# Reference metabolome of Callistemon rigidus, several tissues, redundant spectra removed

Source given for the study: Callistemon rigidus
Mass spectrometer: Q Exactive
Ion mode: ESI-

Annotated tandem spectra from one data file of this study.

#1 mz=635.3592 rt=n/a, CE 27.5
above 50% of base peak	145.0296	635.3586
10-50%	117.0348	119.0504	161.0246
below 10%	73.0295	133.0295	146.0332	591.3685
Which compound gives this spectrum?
Ion C38H51O8-, likely [M-H]- of C38H52O8; structure open.
Peaks:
73.0295: C3H5O2-
117.0348: C8H5O-
119.0504: C8H7O-
133.0295: C8H5O2-
145.0296: C9H5O2-
161.0246: C9H5O3-
591.3685: C37H51O6- loss of CO2
635.3586: precursor

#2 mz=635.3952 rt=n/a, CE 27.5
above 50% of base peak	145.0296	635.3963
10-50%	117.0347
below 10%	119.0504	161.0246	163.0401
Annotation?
Ion C39H55O7-, likely [M-H]- of C39H56O7; structure open.
Peaks:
117.0347: C8H5O-
119.0504: C8H7O-
145.0296: C9H5O2-
161.0246: C9H5O3-
163.0401: C9H7O3-
635.3963: precursor

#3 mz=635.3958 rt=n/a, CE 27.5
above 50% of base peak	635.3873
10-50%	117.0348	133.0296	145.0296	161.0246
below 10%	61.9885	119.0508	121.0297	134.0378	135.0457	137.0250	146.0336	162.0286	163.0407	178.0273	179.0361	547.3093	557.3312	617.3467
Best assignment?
Unassigned.

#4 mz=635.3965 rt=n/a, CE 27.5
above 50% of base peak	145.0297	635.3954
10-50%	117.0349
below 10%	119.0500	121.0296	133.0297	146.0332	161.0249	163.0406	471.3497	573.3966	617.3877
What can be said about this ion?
Ion C39H55O7-, likely [M-H]- of C39H56O7; structure open.
Peaks:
117.0349: C8H5O-
119.0500: C8H7O-
121.0296: C7H5O2-
133.0297: C8H5O2-
145.0297: C9H5O2-
161.0249: C9H5O3-
163.0406: C9H7O3-
471.3497: C30H47O4-
573.3966: C38H53O4- loss of CH2O3
617.3877: C39H53O6- loss of H2O
635.3954: precursor

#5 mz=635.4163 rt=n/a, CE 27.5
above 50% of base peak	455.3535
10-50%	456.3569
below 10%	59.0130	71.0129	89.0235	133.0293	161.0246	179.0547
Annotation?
Unassigned.

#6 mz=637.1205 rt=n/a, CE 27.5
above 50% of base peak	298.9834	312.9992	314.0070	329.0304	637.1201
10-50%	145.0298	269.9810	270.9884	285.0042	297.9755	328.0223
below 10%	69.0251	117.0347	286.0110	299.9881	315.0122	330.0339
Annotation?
Ion C31H25O15-, likely [M-H]- of C31H26O15; structure open. Likely class: Tannins.
Peaks:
117.0347: C8H5O-
145.0298: C9H5O2-
329.0304: C16H9O8-
637.1201: precursor

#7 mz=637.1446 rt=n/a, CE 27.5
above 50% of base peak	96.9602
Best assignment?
No confident match or formula.

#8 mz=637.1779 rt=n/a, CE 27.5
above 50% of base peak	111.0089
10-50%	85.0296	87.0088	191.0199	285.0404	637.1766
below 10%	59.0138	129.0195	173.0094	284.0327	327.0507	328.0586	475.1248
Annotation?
Ion C29H33O16-, likely [M-H]- of C29H34O16; structure open.
Peaks:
59.0138: C2H3O2-
85.0296: C4H5O2-
87.0088: C3H3O3-
111.0089: C5H3O3-
129.0195: C5H5O4-
173.0094: C6H5O6-
191.0199: C6H7O7-
285.0404: C15H9O6-
327.0507: C17H11O7-
475.1248: C23H23O11-
637.1766: precursor

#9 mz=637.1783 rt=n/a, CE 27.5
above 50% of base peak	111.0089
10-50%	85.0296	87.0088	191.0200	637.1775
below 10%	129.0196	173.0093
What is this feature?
Ion C29H33O16-, likely [M-H]- of C29H34O16; structure open.
Peaks:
85.0296: C4H5O2-
87.0088: C3H3O3-
111.0089: C5H3O3-
129.0196: C5H5O4-
173.0093: C6H5O6-
191.0200: C6H7O7-
637.1775: precursor

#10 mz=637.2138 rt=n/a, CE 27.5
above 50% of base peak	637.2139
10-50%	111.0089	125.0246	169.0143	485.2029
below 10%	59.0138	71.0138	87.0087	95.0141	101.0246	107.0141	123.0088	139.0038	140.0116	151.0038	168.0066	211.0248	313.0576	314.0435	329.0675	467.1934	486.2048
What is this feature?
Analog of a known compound (CCCCC(OC1OC(COC(=O)c2cc(O)c(O)c(O)c2)C(OC(=O)c2cc(O)c(O)c(O)c2)C(O)C1O)C(C)CC(=O)O); mass difference -1.9793, +CH2 -O. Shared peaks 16, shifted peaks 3. That gives C30H38O15 ([M-H]-). Treat the relationship as a lead only.
Peaks:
59.0138: C2H3O2-
95.0141: C5H3O2-
101.0246: C4H5O3-
125.0246: C6H5O3-
168.0066: C7H4O5-•
169.0143: C7H5O5-
211.0248: C9H7O6-
313.0576: C13H13O9-
467.1934: C23H31O10-
485.2029: C23H33O11-
637.2139: precursor

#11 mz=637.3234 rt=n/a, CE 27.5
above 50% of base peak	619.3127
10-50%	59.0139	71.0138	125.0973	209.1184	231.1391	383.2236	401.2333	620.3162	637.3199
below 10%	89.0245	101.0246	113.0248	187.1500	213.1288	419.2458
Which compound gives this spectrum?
Ion formula probably C33H49O12-.
Peaks:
59.0139: C2H3O2-
71.0138: C3H3O2-
89.0245: C3H5O3-
101.0246: C4H5O3-
113.0248: C5H5O3-
125.0973: C8H13O-
187.1500: C14H19-
209.1184: C12H17O3-
213.1288: C15H17O-
231.1391: C15H19O2-
383.2236: C24H31O4-
401.2333: C24H33O5-
419.2458: C24H35O6-
619.3127: C33H47O11- loss of H2O
637.3199: precursor

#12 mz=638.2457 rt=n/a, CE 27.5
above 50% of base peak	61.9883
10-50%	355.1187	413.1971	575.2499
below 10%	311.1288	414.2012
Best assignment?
Not annotated.

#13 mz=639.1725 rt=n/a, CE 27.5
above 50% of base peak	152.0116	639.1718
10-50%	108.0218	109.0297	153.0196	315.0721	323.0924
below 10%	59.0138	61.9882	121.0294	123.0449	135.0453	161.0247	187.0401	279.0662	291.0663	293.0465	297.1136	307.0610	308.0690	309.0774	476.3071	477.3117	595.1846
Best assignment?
Ion formula C32H31O14-; adduct and structure open.
Peaks:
59.0138: C2H3O2-
108.0218: C6H4O2-•
109.0297: C6H5O2-
121.0294: C7H5O2-
123.0449: C7H7O2-
135.0453: C8H7O2-
152.0116: C7H4O4-•
153.0196: C7H5O4-
161.0247: C9H5O3-
187.0401: C11H7O3-
279.0662: C17H11O4-
291.0663: C18H11O4-
293.0465: C17H9O5-
297.1136: C18H17O4-
307.0610: C18H11O5-
309.0774: C18H13O5-
315.0721: C13H15O9-
323.0924: C19H15O5-
595.1846: C31H31O12- loss of CO2
639.1718: precursor

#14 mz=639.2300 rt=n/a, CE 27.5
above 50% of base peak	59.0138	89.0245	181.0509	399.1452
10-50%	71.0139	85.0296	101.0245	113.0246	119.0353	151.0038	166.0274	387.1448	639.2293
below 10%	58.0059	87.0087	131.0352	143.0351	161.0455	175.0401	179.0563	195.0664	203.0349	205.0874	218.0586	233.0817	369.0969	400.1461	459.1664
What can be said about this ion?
Ion C30H39O15-, likely [M-H]- of C30H40O15; structure open.
Ranked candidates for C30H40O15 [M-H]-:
COc1cc(C2OC(c3cc(OC)c(O)c(OC)c3)C(COC3OC(CO)C(O)C(O)C3O)C2COC(C)=O)cc(OC)c1O (in silico) (12%)
none of these (88%)
Peaks:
59.0138: C2H3O2-
71.0139: C3H3O2-
85.0296: C4H5O2-
87.0087: C3H3O3-
89.0245: C3H5O3-
101.0245: C4H5O3-
113.0246: C5H5O3-
119.0353: C4H7O4-
131.0352: C5H7O4-
143.0351: C6H7O4-
161.0455: C6H9O5-
166.0274: C8H6O4-•
175.0401: C10H7O3-
179.0563: C6H11O6-
181.0509: C9H9O4-
195.0664: C10H11O4-
203.0349: C11H7O4-
205.0874: C12H13O3-
233.0817: C13H13O4-
387.1448: C21H23O7-
399.1452: C22H23O7-
459.1664: C24H27O9-
639.2293: precursor

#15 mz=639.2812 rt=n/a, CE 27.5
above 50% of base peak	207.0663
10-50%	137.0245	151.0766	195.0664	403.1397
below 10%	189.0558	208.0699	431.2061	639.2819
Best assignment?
Ion C35H43O11-, likely [M-H]- of C35H44O11; structure open.
Peaks:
137.0245: C7H5O3-
151.0766: C9H11O2-
189.0558: C11H9O3-
195.0664: C10H11O4-
207.0663: C11H11O4-
403.1397: C21H23O8-
639.2819: precursor

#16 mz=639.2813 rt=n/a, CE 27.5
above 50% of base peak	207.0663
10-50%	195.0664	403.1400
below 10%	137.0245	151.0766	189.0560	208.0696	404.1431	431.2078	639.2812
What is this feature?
Ion C35H43O11-, likely [M-H]- of C35H44O11; structure open.
Peaks:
137.0245: C7H5O3-
151.0766: C9H11O2-
189.0560: C11H9O3-
195.0664: C10H11O4-
207.0663: C11H11O4-
403.1400: C21H23O8-
431.2078: C24H31O7-
639.2812: precursor

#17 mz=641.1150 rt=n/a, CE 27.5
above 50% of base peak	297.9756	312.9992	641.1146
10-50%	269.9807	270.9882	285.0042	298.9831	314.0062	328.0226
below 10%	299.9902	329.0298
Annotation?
Ion C30H25O16-, likely [M-H]- of C30H26O16; structure open.
Ranked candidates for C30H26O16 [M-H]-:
COc1cc(C(=O)OCC2OC(Oc3cc4c(=O)oc5c(OC)c(O)cc6c(=O)oc(c3OC)c4c56)C(O)C(O)C2O)ccc1O (in silico) (19%)
none of these (81%)
Peaks:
329.0298: C16H9O8-
641.1146: precursor

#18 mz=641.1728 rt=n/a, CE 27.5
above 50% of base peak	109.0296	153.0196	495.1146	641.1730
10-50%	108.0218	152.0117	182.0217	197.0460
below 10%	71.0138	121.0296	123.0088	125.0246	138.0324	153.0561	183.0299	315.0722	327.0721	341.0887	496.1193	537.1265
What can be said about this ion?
Ion C28H33O17-, likely [M-H]- of C28H34O17; structure open. Likely class: Tannins.
Peaks:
71.0138: C3H3O2-
108.0218: C6H4O2-•
109.0296: C6H5O2-
121.0296: C7H5O2-
125.0246: C6H5O3-
152.0117: C7H4O4-•
153.0196: C7H5O4-
153.0561: C8H9O3-
182.0217: C8H6O5-•
183.0299: C8H7O5-
197.0460: C9H9O5-
315.0722: C13H15O9-
327.0721: C14H15O9-
341.0887: C15H17O9-
495.1146: C22H23O13-
537.1265: C24H25O14-
641.1730: precursor

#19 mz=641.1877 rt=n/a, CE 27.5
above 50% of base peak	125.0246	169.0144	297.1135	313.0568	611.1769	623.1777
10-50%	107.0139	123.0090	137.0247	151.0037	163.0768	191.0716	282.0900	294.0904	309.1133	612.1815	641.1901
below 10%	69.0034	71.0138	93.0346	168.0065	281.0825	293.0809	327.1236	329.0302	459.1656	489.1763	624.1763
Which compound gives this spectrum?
Ion C32H33O14-, likely [M-H]- of C32H34O14; structure open.
Peaks:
71.0138: C3H3O2-
93.0346: C6H5O-
125.0246: C6H5O3-
137.0247: C7H5O3-
163.0768: C10H11O2-
169.0144: C7H5O5-
191.0716: C11H11O3-
281.0825: C17H13O4-
282.0900: C17H14O4-•
294.0904: C18H14O4-•
297.1135: C18H17O4-
309.1133: C19H17O4-
313.0568: C13H13O9-
327.1236: C19H19O5-
329.0302: C16H9O8-
459.1656: C24H27O9-
489.1763: C25H29O10-
611.1769: C31H31O13- loss of CH2O
623.1777: C32H31O13- loss of H2O
641.1901: precursor

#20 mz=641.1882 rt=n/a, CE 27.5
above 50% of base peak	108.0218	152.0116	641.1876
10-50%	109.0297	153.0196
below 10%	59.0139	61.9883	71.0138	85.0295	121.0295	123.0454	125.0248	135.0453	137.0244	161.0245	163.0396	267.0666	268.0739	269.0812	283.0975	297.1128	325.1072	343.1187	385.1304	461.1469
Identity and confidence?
Ion C32H33O14-, likely [M-H]- of C32H34O14; structure open.
Peaks:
59.0139: C2H3O2-
71.0138: C3H3O2-
85.0295: C4H5O2-
108.0218: C6H4O2-•
109.0297: C6H5O2-
121.0295: C7H5O2-
123.0454: C7H7O2-
125.0248: C6H5O3-
135.0453: C8H7O2-
137.0244: C7H5O3-
152.0116: C7H4O4-•
153.0196: C7H5O4-
161.0245: C9H5O3-
163.0396: C9H7O3-
267.0666: C16H11O4-
268.0739: C16H12O4-•
283.0975: C17H15O4-
297.1128: C18H17O4-
343.1187: C19H19O6-
385.1304: C21H21O7-
461.1469: C23H25O10-
641.1876: precursor
